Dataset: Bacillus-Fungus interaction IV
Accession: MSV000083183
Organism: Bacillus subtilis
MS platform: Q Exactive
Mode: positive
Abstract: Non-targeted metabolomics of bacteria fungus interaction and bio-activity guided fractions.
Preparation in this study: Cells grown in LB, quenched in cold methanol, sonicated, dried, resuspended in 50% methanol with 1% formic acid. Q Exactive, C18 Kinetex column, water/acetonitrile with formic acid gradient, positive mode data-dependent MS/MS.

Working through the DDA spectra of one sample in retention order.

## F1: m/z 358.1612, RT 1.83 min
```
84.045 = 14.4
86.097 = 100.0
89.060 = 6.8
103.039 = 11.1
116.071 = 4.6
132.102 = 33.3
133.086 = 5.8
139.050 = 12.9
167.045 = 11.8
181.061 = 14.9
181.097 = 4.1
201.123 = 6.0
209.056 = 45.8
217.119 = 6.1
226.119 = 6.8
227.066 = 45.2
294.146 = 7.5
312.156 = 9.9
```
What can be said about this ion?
C15H24N3O7+; most likely C15H23N3O7 as [M+H]+. No structure assigned. Estimated probability 0.74.
Peaks: 84.045 C4H6NO+; 86.097 C5H12N+; 89.060 C4H9O2+; 103.039 C4H7O3+; 116.071 C5H10NO2+; 132.102 C6H14NO2+; 133.086 C6H13O3+; 139.050 C6H7N2O2+; 167.045 C7H7N2O3+; 181.061 C8H9N2O3+; 181.097 C9H13N2O2+; 201.123 C9H17N2O3+; 209.056 C9H9N2O4+; 217.119 C9H17N2O4+; 226.119 C10H16N3O3+; 227.066 C9H11N2O5+; 294.146 C14H20N3O4+ (CH2O2 + H2O lost); 312.156 C14H22N3O5+ (CH2O2 lost)

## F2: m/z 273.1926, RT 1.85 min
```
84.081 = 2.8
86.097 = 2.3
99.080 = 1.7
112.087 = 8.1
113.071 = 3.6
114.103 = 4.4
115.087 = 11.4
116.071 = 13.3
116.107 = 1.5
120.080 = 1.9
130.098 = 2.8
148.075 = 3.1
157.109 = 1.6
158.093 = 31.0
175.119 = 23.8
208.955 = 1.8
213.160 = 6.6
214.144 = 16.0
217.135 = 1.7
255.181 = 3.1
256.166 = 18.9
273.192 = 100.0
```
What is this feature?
Putatively Arg-C6:0 (C12H24N4O3, [M+H]+): CCCCCC(=O)NC(CCCNC(=N)N)C(=O)O.
Peaks: 84.081 C5H10N+; 86.097 C5H12N+; 99.080 C6H11O+ (*C(=O)CCCCC); 112.087 C5H10N3+; 113.071 C5H9N2O+; 114.103 C5H12N3+; 115.087 C5H11N2O+; 116.071 C5H10NO2+; 116.107 C6H14NO+ (*NC(=O)CCCCC); 120.080 C8H10N+; 130.098 C5H12N3O+; 157.109 C6H13N4O+; 158.093 C6H12N3O2+ (*C(CCCNC(=N)N)C(=O)O); 175.119 C6H15N4O2+ (*NC(CCCNC(=N)N)C(=O)O); 213.160 C11H21N2O2+ (CH4N2O lost); 214.144 C11H20NO3+ (*CCCC(NC(=O)CCCCC)C(=O)O); 255.181 C12H23N4O2+ (H2O lost); 256.166 C12H22N3O3+ (NH3 lost); 273.192 precursor

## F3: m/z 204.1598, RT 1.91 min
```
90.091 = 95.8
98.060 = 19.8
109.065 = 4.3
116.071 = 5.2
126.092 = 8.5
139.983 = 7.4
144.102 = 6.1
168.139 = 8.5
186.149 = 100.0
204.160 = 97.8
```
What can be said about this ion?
C10H22NO3+; most likely C10H21NO3 as [M+H]+. No structure assigned. Estimated probability 0.99.
Candidates for C10H21NO3 [M+H]+, with the chance of each: 0.06 6-hydroxy-N-(4-hydroxybutyl)hexanamide, O=C(CCCCCO)NCCCCO; 0.05 CCCC(O)CC(=O)NCCCCO (in silico); 0.89 not listed
Peaks: 90.091 C4H12NO+; 98.060 C5H8NO+; 109.065 C7H9O+ (C3H13NO2 lost); 116.071 C5H10NO2+ (C5H12O lost); 126.092 C7H12NO+ (C3H10O2 lost); 144.102 C7H14NO2+ (C3H8O lost); 168.139 C10H18NO+ (2 H2O lost); 186.149 C10H20NO2+ (H2O lost); 204.160 precursor

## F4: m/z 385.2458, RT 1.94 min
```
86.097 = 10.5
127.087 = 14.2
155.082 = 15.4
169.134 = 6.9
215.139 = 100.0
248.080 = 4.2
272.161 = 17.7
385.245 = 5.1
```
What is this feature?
C18H33N4O5+; most likely C18H32N4O5 as [M+H]+. No structure assigned. Class: Polypeptides. Estimated probability 0.99.
Candidates for C18H32N4O5 [M+H]+, with the chance of each: 0.11 CCC(C)C(N)C(=O)NCC(=O)N1CCCC1C(=O)NC(C(=O)O)C(C)C (in silico); 0.11 CC(C)CC(N)C(=O)NCC(=O)N1CCCC1C(=O)NC(C(=O)O)C(C)C (in silico); 0.78 not listed
Peaks: 86.097 C5H12N+; 127.087 C6H11N2O+; 155.082 C7H11N2O2+; 169.134 C9H17N2O+; 215.139 C10H19N2O3+; 272.161 C12H22N3O4+; 385.245 precursor

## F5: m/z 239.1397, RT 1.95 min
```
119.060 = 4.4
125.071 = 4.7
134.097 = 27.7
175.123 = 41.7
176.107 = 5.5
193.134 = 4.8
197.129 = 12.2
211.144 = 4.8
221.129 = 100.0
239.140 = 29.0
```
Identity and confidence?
Composition C12H19N2O3+; not identified further. Estimated probability 0.99.
Peaks: 119.060 C7H7N2+; 125.071 C6H9N2O+; 134.097 C9H12N+; 175.123 C11H15N2+ (CH2O2 + H2O lost); 176.107 C11H14NO+ (CH5NO2 lost); 193.134 C11H17N2O+ (CH2O2 lost); 197.129 C10H17N2O2+ (C2H2O lost); 211.144 C11H19N2O2+ (CO lost); 221.129 C12H17N2O2+ (H2O lost); 239.140 precursor

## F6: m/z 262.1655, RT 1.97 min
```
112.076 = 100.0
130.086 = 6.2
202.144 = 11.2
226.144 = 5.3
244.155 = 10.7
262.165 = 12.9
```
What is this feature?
C12H24NO5+; most likely C12H23NO5 as [M+H]+. No structure assigned. Estimated probability 0.93.
Peaks: 112.076 C6H10NO+; 130.086 C6H12NO2+; 202.144 C10H20NO3+ (C2H4O2 lost); 226.144 C12H20NO3+ (2 H2O lost); 244.155 C12H22NO4+ (H2O lost); 262.165 precursor

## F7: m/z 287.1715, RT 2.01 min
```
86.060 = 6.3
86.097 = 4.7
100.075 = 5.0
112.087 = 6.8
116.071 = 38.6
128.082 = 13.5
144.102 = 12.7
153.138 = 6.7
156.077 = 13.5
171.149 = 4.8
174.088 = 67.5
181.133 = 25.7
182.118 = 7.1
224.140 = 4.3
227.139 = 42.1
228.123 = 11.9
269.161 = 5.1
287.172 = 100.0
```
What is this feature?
C12H23N4O4+; most likely C12H22N4O4 as [M+H]+. No structure assigned. Class: Carboxylic acids and derivatives. Estimated probability 0.99.
Peaks: 86.060 C4H8NO+; 86.097 C5H12N+; 100.075 C5H10NO+; 112.087 C5H10N3+; 116.071 C5H10NO2+; 128.082 C5H10N3O+; 144.102 C7H14NO2+; 153.138 C9H17N2+; 156.077 C6H10N3O2+; 171.149 C9H19N2O+; 174.088 C6H12N3O3+; 181.133 C10H17N2O+; 182.118 C10H16NO2+; 224.140 C11H18N3O2+ (CH5NO2 lost); 227.139 C11H19N2O3+ (CH4N2O lost); 228.123 C11H18NO4+ (CH5N3 lost); 269.161 C12H21N4O3+ (H2O lost); 287.172 precursor

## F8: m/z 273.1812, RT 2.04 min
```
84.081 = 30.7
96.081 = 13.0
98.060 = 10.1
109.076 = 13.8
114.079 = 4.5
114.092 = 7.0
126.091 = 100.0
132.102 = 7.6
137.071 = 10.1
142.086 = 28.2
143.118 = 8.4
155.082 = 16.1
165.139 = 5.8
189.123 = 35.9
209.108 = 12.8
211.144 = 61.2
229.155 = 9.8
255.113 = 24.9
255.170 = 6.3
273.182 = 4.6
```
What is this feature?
C13H25N2O4+; most likely C13H24N2O4 as [M+H]+. No structure assigned. Estimated probability 0.94.
Peaks: 84.081 C5H10N+; 96.081 C6H10N+; 98.060 C5H8NO+; 109.076 C6H9N2+; 114.092 C6H12NO+; 126.091 C7H12NO+; 132.102 C6H14NO2+; 137.071 C7H9N2O+; 142.086 C7H12NO2+; 143.118 C7H15N2O+; 155.082 C7H11N2O2+; 165.139 C10H17N2+; 189.123 C8H17N2O3+ (C5H8O lost); 211.144 C11H19N2O2+ (C2H6O2 lost); 229.155 C11H21N2O3+ (C2H4O lost); 255.170 C13H23N2O3+ (H2O lost); 273.182 precursor
